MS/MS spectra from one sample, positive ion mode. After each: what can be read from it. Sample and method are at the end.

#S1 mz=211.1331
85.065(75) (C5H9O+)
99.044(87) (C5H7O2+)
101.060(36) (C5H9O2+)
105.070(27) (C8H9+)
113.060(51) (C6H9O2+ loss of C6H10O)
133.101(100)
151.112(27) (C10H15O+ loss of C2H4O2)
175.112(42) (C12H15O+ loss of 2 H2O)
179.107(29) (C11H15O2+ loss of CH4O)
193.122(29) (C12H17O2+ loss of H2O)
Call: Composition C12H19O3+; not identified further. (p = 1.00). Retention 450 s.

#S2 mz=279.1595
99.044(100) (C5H7O2+)
100.047(53)
143.070(60) (C7H11O3+)
144.074(67)
165.091(30)
201.127(30) (C14H17O+ loss of C2H6O3)
243.138(24) (C16H19O2+ loss of 2 H2O)
247.133(25) (C15H19O3+ loss of CH4O)
261.149(64) (C16H21O3+ loss of H2O)
279.159(25) (C16H23O4+ precursor)
Call: C16H23O4+; most likely C16H22O4 as [M+H]+. No structure assigned. (p = 0.92). Retention 450 s.

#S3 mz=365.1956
85.065(10) (C5H9O+)
95.049(9) (C6H7O+)
99.044(19) (C5H7O2+)
107.086(9) (C8H11+)
109.065(15) (C7H9O+)
123.080(10)
125.060(9)
165.091(12)
347.185(14) (C20H27O5+ loss of H2O)
365.194(100) (C20H29O6+ precursor)
Call: Composition C20H29O6+; not identified further. (p = 0.99). Retention 451 s.

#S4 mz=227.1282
95.086(16) (C7H11+)
111.080(18) (C7H11O+)
121.101(8)
123.080(24)
149.096(22)
151.075(44) (C9H11O2+ loss of C3H8O2)
153.091(12) (C9H13O2+ loss of C3H6O2)
155.107(10) (C9H15O2+ loss of C3H4O2)
177.091(18) (C11H13O2+ loss of CH6O2)
183.102(100) (C10H15O3+ loss of C2H4O)
Call: Composition C12H19O4+; not identified further. (p = 0.99). Retention 451 s.

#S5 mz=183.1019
81.070(21) (C6H9+)
95.086(59) (C7H11+ loss of C3H4O3)
97.065(21) (C6H9O+ loss of C4H6O2)
109.065(29) (C7H9O+ loss of C3H6O2)
123.080(100)
125.060(43)
137.096(31) (C9H13O+ loss of CH2O2)
151.075(56) (C9H11O2+ loss of CH4O)
165.091(40)
183.102(31) (C10H15O3+ precursor)
Call: Composition C10H15O3+; not identified further. (p = 0.98) May be an in-source fragment of S4. Retention 451 s.

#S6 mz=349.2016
99.044(62) (C5H7O2+)
109.065(40) (C7H9O+)
123.080(34)
135.080(27)
149.096(43)
165.091(32)
183.102(26) (C10H15O3+)
313.180(40) (C20H25O3+ loss of 2 H2O)
331.191(48) (C20H27O4+ loss of H2O)
349.200(100) (C20H29O5+ precursor)
Call: Composition C20H29O5+; not identified further. (p = 0.99). Retention 452 s.

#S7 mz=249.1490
121.065(37)
135.080(24)
149.096(28)
161.096(25) (C11H13O+ loss of C4H8O2)
189.091(48) (C12H13O2+ loss of C3H8O)
189.127(36) (C13H17O+ loss of C2H4O2)
191.107(25) (C12H15O2+ loss of C3H6O)
203.143(23) (C14H19O+ loss of CH2O2)
231.138(48) (C15H19O2+ loss of H2O)
249.148(100) (C15H21O3+ precursor)
Call: Composition C15H21O3+; not identified further. (p = 1.00). Retention 452 s.

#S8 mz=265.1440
95.049(22) (C6H7O+)
99.044(29) (C5H7O2+)
109.065(26) (C7H9O+)
145.101(28)
187.112(40) (C13H15O+ loss of C2H6O3)
189.091(24) (C12H13O2+ loss of C3H8O2)
205.123(46) (C13H17O2+ loss of C2H4O2)
229.123(22) (C15H17O2+ loss of 2 H2O)
247.133(47) (C15H19O3+ loss of H2O)
265.143(100) (C15H21O4+ precursor)
Call: Composition C15H21O4+; not identified further. (p = 1.00). Retention 453 s.

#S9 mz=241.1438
81.070(23) (C6H9+)
99.044(91) (C5H7O2+)
109.065(46) (C7H9O+)
111.080(21) (C7H11O+)
141.091(100) (C8H13O2+)
145.101(25)
163.112(38) (C11H15O+ loss of C2H6O3)
167.107(38) (C10H15O2+ loss of C3H6O2)
169.086(27) (C9H13O3+ loss of C4H8O)
191.107(40) (C12H15O2+ loss of CH6O2)
Call: Composition C13H21O4+; not identified further. (p = 1.00). Retention 454 s.

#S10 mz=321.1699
95.049(15) (C6H7O+)
99.044(27) (C5H7O2+)
109.065(19) (C7H9O+)
133.101(25)
135.080(17)
175.112(15) (C12H15O+)
193.122(15) (C12H17O2+)
205.122(16) (C13H17O2+)
303.159(34) (C18H23O4+ loss of H2O)
321.168(100) (C18H25O5+ precursor)
Call: Composition C18H25O5+; not identified further. (p = 0.99). Retention 455 s.

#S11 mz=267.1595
85.065(100) (C5H9O+)
99.044(56) (C5H7O2+)
139.075(40) (C8H11O2+)
175.112(39) (C12H15O+ loss of C3H8O3)
189.127(38) (C13H17O+ loss of C2H6O3)
191.107(35) (C12H15O2+ loss of C3H8O2)
209.117(50) (C12H17O3+ loss of C3H6O)
231.138(35) (C15H19O2+ loss of 2 H2O)
249.149(61) (C15H21O3+ loss of H2O)
267.159(53) (C15H23O4+ precursor)
Call: Composition C15H23O4+; not identified further. (p = 1.00). Retention 455 s.

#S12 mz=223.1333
95.049(36) (C6H7O+)
107.086(32) (C8H11+)
109.065(36) (C7H9O+)
121.101(38)
145.101(73)
149.096(100)
163.112(93) (C11H15O+ loss of C2H4O2)
191.107(99) (C12H15O2+ loss of CH4O)
205.122(42) (C13H17O2+ loss of H2O)
223.133(58) (C13H19O3+ precursor)
Call: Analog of Methyl jasmonate (CCC=CCC1C(=O)CCC1CC(=O)OC); mass difference -2.0157, -H2. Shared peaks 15, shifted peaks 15. That gives C13H18O3 ([M+H]+). The link is tentative. Retention 455 s.

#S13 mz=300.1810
115.075(25) (C6H11O2+)
125.060(100)
187.112(37) (C13H15O+)
205.122(34) (C13H17O2+ loss of C2H9NO3)
209.117(26) (C12H17O3+ loss of C3H9NO2)
215.107(45) (C14H15O2+ loss of CH11NO3)
223.133(26) (C13H19O3+ loss of C2H7NO2)
233.117(42) (C14H17O3+ loss of CH9NO2)
251.128(61) (C14H19O4+ loss of CH7NO)
283.154(52) (C15H23O5+ loss of NH3)
Call: C15H26NO5+; most likely C15H22O5 as [M+NH4]+. No structure assigned. (p = 0.98). Retention 456 s.

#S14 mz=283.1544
99.044(74) (C5H7O2+)
101.060(73) (C5H9O2+)
125.060(100)
173.096(60) (C12H13O+)
187.112(76) (C13H15O+ loss of C2H8O4)
191.107(78) (C12H15O2+ loss of C3H8O3)
205.122(79) (C13H17O2+ loss of C2H6O3)
215.107(67) (C14H15O2+ loss of CH8O3)
233.118(70) (C14H17O3+ loss of CH6O2)
251.128(80) (C14H19O4+ loss of CH4O)
Call: Composition C15H23O5+; not identified further. (p = 1.00). Retention 457 s.

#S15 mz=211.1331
85.065(87) (C5H9O+)
99.044(100) (C5H7O2+)
101.060(41) (C5H9O2+)
105.070(27) (C8H9+)
113.060(60) (C6H9O2+ loss of C6H10O)
133.101(74)
147.117(26) (C11H15+ loss of CH2O2 + H2O)
151.112(25) (C10H15O+ loss of C2H4O2)
175.112(49) (C12H15O+ loss of 2 H2O)
193.122(34) (C12H17O2+ loss of H2O)
Call: Composition C12H19O3+; not identified further. (p = 1.00). Retention 457 s.

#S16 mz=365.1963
93.070(8) (C7H9+)
99.044(18) (C5H7O2+)
109.065(14) (C7H9O+)
123.080(9)
135.080(10)
165.091(12)
183.102(8) (C10H15O3+)
333.169(9)
347.185(11) (C20H27O5+ loss of H2O)
365.194(100) (C20H29O6+ precursor)
Call: Composition C20H29O6+; not identified further. (p = 0.99). Retention 457 s.

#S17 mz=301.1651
115.075(100) (C6H11O2+)
143.070(77) (C7H11O3+)
167.107(36) (C10H15O2+)
177.091(42)
191.107(42) (C12H15O2+)
195.102(83) (C11H15O3+)
209.117(46) (C12H17O3+ loss of C3H8O3)
219.102(31) (C13H15O3+ loss of C2H10O3)
237.112(54) (C13H17O4+ loss of C2H8O2)
251.128(66) (C14H19O4+ loss of CH6O2)
Call: Composition C15H25O6+; not identified further. (p = 0.98). Retention 458 s.

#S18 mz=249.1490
145.101(25)
171.117(27) (C13H15+ loss of C2H6O3)
173.096(23) (C12H13O+ loss of C3H8O2)
189.091(28) (C12H13O2+ loss of C3H8O)
189.127(45) (C13H17O+ loss of C2H4O2)
191.071(23) (C11H11O3+ loss of C4H10)
191.107(32) (C12H15O2+ loss of C3H6O)
203.107(41) (C13H15O2+ loss of C2H6O)
231.138(55) (C15H19O2+ loss of H2O)
249.148(100) (C15H21O3+ precursor)
Call: Composition C15H21O3+; not identified further. (p = 1.00). Retention 459 s.

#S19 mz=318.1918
115.075(62) (C6H11O2+)
143.070(64) (C7H11O3+)
183.102(100) (C10H15O3+)
191.107(54) (C12H15O2+)
195.102(51)
209.117(46) (C12H17O3+)
219.102(47) (C13H15O3+ loss of C2H13NO3)
237.112(51) (C13H17O4+ loss of C2H11NO2)
251.128(98) (C14H19O4+ loss of CH9NO2)
269.139(73) (C14H21O5+ loss of CH7NO)
Call: Composition C15H28NO6+; not identified further. (p = 1.00). Retention 459 s.

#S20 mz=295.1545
99.044(46) (C5H7O2+)
109.065(47) (C7H9O+)
123.080(100)
165.091(32)
175.112(65) (C12H15O+)
203.106(43) (C13H15O2+ loss of C3H8O3)
217.123(45) (C14H17O2+ loss of C2H6O3)
235.133(45) (C14H19O3+ loss of C2H4O2)
277.144(38) (C16H21O4+ loss of H2O)
295.152(88) (C16H23O5+ precursor)
Call: Composition C16H23O5+; not identified further. (p = 1.00). Retention 460 s.

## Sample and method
Source given for the study: environmental samples
MS platform: Q Exactive
Preparation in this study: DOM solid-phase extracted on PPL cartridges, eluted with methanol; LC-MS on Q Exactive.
Sample metadata: setting: water depth 150 m; extract: PPL solid-phase extraction, methanol; material: seawater dissolved organic matter (PPL extract)
Title: DOM - Patagonia Fjord
